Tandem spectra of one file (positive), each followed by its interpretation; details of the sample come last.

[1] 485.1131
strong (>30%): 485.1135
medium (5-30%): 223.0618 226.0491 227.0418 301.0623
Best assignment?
Ion formula C23H21F3N2NaO3S+; adduct and structure open. Another ion of the same compound would help confirm this. RT = 498 s

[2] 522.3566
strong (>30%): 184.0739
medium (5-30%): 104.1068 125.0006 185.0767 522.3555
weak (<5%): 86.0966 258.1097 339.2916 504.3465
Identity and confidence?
Fragment formulas: 184.0739 C5H15NO4P+, 104.1068 C5H14NO+. [M+H]+ of LPC 18:1, C26H52NO7P (rule-based lipid annotation). Double-bond position and branching are not determined. RT = 432 s

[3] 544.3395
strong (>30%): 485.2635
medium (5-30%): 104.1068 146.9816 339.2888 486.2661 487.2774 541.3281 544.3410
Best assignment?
Fragment formulas: 485.2635 C23H43NaO7P+, 146.9816 C2H5NaO4P+, 104.1068 C5H14NO+. Likely formula C26H52NO7P ([M+Na]+, ion C26H52NNaO7P+). Likely class: Glycerophospholipids. RT = 432 s

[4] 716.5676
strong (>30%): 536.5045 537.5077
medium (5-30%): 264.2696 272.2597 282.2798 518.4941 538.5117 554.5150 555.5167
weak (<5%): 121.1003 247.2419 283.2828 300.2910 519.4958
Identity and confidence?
Peaks explained: 554.5150 C34H68NO4+, 536.5045 C34H66NO3+, 518.4941 C34H64NO2+, 282.2798 C18H36NO+, 272.2597 C16H34NO2+, 264.2696 C18H34N+. Likely formula C40H77NO9 ([M+H]+, ion C40H78NO9+). Likely class: Sphingolipids. RT = 606 s

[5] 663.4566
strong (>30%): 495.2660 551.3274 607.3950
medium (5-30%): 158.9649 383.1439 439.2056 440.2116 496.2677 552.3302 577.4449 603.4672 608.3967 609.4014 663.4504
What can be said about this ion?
Losses: C4H8 (butene) to 607.3950. Putatively Tris(2,4-di-tert-butylphenyl)phosphate (C42H63O4P, [M+H]+): C(C)(C)(C)c1ccc(OP(=O)(Oc2ccc(C(C)(C)C)cc2C(C)(C)C)Oc2ccc(C(C)(C)C)cc2C(C)(C)C)c(C(C)(C)C)c1. RT = 707 s

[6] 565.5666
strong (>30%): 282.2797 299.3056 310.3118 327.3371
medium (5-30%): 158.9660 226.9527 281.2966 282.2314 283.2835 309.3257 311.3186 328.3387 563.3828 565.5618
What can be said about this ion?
Peaks explained: 310.3118 C20H40NO+, 299.3056 C18H39N2O+, 282.2797 C18H36NO+. Likely formula C36H72N2O2 ([M+H]+, ion C36H73N2O2+). Likely class: Fatty Acyls. RT = 782 s.
Chance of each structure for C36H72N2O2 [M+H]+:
- N-[2-(hexadecanoylamino)ethyl]octadecanamide, CCCCCCCCCCCCCCCCCC(=O)NCCNC(=O)CCCCCCCCCCCCCCC: 60%
- something else: 40%

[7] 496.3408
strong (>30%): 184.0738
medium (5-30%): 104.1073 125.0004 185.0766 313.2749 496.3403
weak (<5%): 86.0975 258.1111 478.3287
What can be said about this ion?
Fragment formulas: 313.2749 C19H37O3+, 184.0738 C5H15NO4P+, 125.0004 C2H6O4P+, 104.1073 C5H14NO+. Lipid: LPC 16:0 (C24H50NO7P, [M+H]+). Branching and the place of the chain on the backbone are not determined. RT = 422 s

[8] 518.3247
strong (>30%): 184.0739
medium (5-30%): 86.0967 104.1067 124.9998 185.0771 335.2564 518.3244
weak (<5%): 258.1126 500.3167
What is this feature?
Fragment formulas: 184.0739 C5H15NO4P+, 104.1067 C5H14NO+. [M+H]+ of LPC 18:3, C26H48NO7P (rule-based lipid annotation). The chain is known only by its carbons and double bonds. RT = 391 s

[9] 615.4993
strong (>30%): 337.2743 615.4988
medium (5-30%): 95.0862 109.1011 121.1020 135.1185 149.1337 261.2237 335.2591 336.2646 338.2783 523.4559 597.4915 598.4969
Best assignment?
Assigned ions: 597.4915 C39H65O4+, 337.2743 C21H37O3+, 335.2591 C21H35O3+, 121.1020 C9H13+, 109.1011 C8H13+, 95.0862 C7H11+. Ion formula probably C39H67O5+. RT = 595 s

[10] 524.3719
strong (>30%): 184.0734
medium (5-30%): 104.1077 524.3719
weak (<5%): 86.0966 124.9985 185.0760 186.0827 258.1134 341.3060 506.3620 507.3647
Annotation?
Peaks explained: 506.3620 C26H53NO6P+, 341.3060 C21H41O3+, 184.0734 C5H15NO4P+, 104.1077 C5H14NO+. Level 3: LPC 18:0 | C26H54NO7P | [M+H]+. Branching and the place of the chain on the backbone are not determined. RT = 459 s

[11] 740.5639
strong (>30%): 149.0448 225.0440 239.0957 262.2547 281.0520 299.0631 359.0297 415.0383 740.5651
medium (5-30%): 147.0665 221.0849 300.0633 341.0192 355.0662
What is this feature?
No confident match or formula. RT = 630 s

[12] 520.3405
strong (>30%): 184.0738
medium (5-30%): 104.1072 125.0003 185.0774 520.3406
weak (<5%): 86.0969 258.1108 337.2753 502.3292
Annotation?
Main product ions: 184.0738 C5H15NO4P+, 125.0003 C2H6O4P+, 104.1072 C5H14NO+, 86.0969 C5H12N+. Fragments are those of a lysophosphatidylcholine. Mass fits LPC 18:2, C26H50NO7P, as [M+H]+. The chain is known only by its carbons and double bonds. RT = 410 s

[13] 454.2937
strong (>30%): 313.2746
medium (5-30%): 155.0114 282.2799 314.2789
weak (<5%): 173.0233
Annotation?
Fragments: 313.2746 C19H37O3+, 282.2799 C18H36NO+. Level 3: LPE 16:0 | C21H44NO7P | [M+H]+. RT = 419 s

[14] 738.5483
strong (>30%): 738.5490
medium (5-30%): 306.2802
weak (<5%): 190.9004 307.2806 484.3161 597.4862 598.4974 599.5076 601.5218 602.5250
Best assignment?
[M+Na]+ of HexCer 34:1;O3, C40H77NO9. Another ion of the same compound would help confirm this. RT = 606 s

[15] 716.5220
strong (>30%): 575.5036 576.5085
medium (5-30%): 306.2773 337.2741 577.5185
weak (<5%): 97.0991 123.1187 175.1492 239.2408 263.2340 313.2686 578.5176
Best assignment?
Main product ions: 577.5185 C37H69O4+, 575.5036 C37H67O4+, 337.2741 C21H37O3+. phosphatidylethanolamine; PE 34:2; C39H74NO8P; [M+H]+. Sum composition; the individual chains are not resolved. RT = 576 s

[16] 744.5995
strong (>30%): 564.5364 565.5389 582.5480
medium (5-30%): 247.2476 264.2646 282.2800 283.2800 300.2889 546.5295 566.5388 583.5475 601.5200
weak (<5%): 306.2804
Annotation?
Peaks explained: 582.5480 C36H72NO4+, 564.5364 C36H70NO3+, 282.2800 C18H36NO+. [M+H]+ of HexCer 36:1;O3, C42H81NO9. RT = 641 s

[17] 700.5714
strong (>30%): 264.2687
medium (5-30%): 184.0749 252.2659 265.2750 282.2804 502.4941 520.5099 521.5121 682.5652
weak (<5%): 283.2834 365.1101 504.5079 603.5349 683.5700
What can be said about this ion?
Fragments: 520.5099 C34H66NO2+, 282.2804 C18H36NO+, 264.2687 C18H34N+. Level 3: HexCer 18:1;O2/16:0 | C40H77NO8 | [M+H]+. RT = 626 s

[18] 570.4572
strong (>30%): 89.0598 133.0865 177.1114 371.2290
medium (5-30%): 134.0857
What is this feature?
Peaks explained: 371.2290 C16H35O9+, 133.0865 C6H13O3+, 89.0598 C4H9O2+. Likely formula C29H60O9 ([M+NH4]+, ion C29H64NO9+). Likely class: Organooxygen compounds. RT = 487 s.
Chance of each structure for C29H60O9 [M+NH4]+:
- CCCCCCCCCCCC(C)OCCOCCOCCOCCOCCOCCOCCOCCO: 26%
- CCCCCCCCCCCCCOCCOCCOCCOCCOCCOCCOCCOCCO: 14%
- CCCCCCCCCCC(CC)OCCOCCOCCOCCOCCOCCOCCOCCO (in silico): 4%
- CCCCCCC(CCCCCC)OCCOCCOCCOCCOCCOCCOCCOCCO (in silico): 3%
- something else: 53%

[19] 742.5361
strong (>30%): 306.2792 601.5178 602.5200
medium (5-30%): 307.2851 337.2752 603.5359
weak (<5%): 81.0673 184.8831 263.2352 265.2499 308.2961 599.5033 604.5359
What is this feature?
Main product ions: 601.5178 C39H69O4+, 306.2792 C20H36NO+. PE 36:3, C41H76NO8P, [M+H]+; phosphatidylethanolamine by its class-specific fragments. RT = 590 s

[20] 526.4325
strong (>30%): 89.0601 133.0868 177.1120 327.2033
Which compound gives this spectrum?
Likely formula C27H56O8 ([M+NH4]+, ion C27H60NO8+). Likely class: Organooxygen compounds. RT = 489 s.
Chance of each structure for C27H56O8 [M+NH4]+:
- CCCCCCCCCCCCCOCCOCCOCCOCCOCCOCCOCCO: 19%
- CCCCCCCCCCCC(C)OCCOCCOCCOCCOCCOCCOCCO (in silico): 10%
- something else: 71%

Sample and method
Source given for the study: food metagenome
Mass spectrometer: maXis
Sample: beverage category: mineral water; extract: ethanol extraction; method: C18 RP-UHPLC, positive mode, Bruker maXis Impact; material: san pellegrino; aranciata rosa
Data set: GFOP beverage
